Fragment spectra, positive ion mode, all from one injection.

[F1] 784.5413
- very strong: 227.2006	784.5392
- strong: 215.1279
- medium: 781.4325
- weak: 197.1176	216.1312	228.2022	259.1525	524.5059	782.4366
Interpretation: Likely formula C39H74O14 ([M+NH4]+, ion C39H78NO14+). Confidence 0.96. Eluted at 7.0 min.
Candidates for C39H74O14 [M+NH4]+, with the chance of each: CCCCCCCCCCCC(=O)OCCOCCOCCOCCOCCOCCOCCOCCOCCOC(=O)CCCCCCCC(=O)O (in silico) 16%; something else 84%
Fragment ions: 784.5392: C39H78NO14+ precursor; 524.5059: C33H66NO3+; 259.1525: C13H23O5+; 227.2006: C14H27O2+; 215.1279: C11H19O4+; 197.1176: C11H17O3+

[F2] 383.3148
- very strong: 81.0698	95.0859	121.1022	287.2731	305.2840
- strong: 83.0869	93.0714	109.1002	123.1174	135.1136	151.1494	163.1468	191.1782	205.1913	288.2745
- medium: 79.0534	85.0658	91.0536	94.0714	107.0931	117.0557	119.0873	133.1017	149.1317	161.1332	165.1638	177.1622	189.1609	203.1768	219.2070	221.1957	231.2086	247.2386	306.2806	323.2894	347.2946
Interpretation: Likely formula C23H42O4 ([M+H]+, ion C23H43O4+). Class: Fatty Acyls. Confidence 0.91. Eluted at 7.2 min.
Candidates for C23H42O4 [M+H]+, with the chance of each: 2,4-dihydroxyhenicosa-12,15-dienyl acetate, CCCCCC=CCC=CCCCCCCCC(O)CC(O)COC(C)=O 37%; something else 63%
Fragment ions: 347.2946: C23H39O2+; 305.2840: C21H37O+; 287.2731: C21H35+; 191.1782: C14H23+; 165.1638: C12H21+; 163.1468: C12H19+; 149.1317: C11H17+; 123.1174: C9H15+; 109.1002: C8H13+; 95.0859: C7H11+; 91.0536: C7H7+; 81.0698: C6H9+; 79.0534: C6H7+

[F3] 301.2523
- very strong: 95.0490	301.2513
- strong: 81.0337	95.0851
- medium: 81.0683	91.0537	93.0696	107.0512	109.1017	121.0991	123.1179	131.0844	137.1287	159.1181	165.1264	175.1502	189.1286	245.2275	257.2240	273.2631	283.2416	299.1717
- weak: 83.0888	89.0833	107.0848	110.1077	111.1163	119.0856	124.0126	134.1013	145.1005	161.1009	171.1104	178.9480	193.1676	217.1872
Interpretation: Ion formula C21H33O+; adduct and structure open. Confidence 0.97. Eluted at 7.1 min.
Fragment ions: 301.2513: C21H33O+ precursor; 283.2416: C21H31+; 165.1264: C11H17O+; 145.1005: C11H13+; 131.0844: C10H11+; 119.0856: C9H11+; 111.1163: C8H15+; 109.1017: C8H13+; 107.0848: C8H11+; 95.0851: C7H11+; 95.0490: C6H7O+; 93.0696: C7H9+; 91.0537: C7H7+; 81.0337: C5H5O+

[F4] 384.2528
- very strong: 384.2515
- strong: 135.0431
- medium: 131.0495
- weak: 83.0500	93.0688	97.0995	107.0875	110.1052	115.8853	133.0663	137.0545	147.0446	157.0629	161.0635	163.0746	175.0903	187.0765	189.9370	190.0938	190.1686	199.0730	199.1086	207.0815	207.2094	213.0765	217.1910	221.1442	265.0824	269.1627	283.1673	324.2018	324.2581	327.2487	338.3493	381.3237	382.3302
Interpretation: Ion formula C24H34NO3+; adduct and structure open. Class: Benzodioxoles. Confidence 0.98. Eluted at 6.7 min.
Fragment ions: 384.2515: C24H34NO3+ precursor; 283.1673: C19H23O2+; 207.2094: C15H27+; 163.0746: C10H11O2+; 147.0446: C9H7O2+; 135.0431: C8H7O2+; 131.0495: C9H7O+; 93.0688: C7H9+

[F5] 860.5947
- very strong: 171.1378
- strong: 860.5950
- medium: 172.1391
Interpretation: Likely formula C42H82O16 ([M+NH4]+, ion C42H86NO16+). Confidence 0.92. Eluted at 7.0 min.
Candidates for C42H82O16 [M+NH4]+, with the chance of each: CCCCC(CC)C(=O)OCCOCCOCCOCCOCCOCCOCCOCCOCCOCCOCCOCCOCCOC(=O)C(CC)CCCC 16%; CCCCCCCC(=O)OCCOCCOCCOCCOCCOCCOCCOCCOCCOCCOCCOCCOCCOC(=O)CCCCCCC 12%; CC(C)CCCCC(=O)OCCOCCOCCOCCOCCOCCOCCOCCOCCOCCOCCOCCOCCOC(=O)CCCCC(C)C 4%; CCCCCCCC(=O)OCCOCCOCCOCCOCCOCCOCCOCCOCCOCCOCCOCCOCCOC(=O)C(CC)CCCC (in silico) 4%; CCCCCCCCCC(=O)OCCOCCOCCOCCOCCOCCOCCOCCOCCOCCOCCOCCOCCOC(=O)CCCCC (in silico) 3%; something else 61%
Fragment ions: 860.5950: C42H86NO16+ precursor; 171.1378: C10H19O2+

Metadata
Organism: Homo sapiens
Acquired on: maXis
Study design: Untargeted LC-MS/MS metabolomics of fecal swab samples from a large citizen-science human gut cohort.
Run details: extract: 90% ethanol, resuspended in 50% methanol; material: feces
Dataset: AmericanGut3K dataset
Accession: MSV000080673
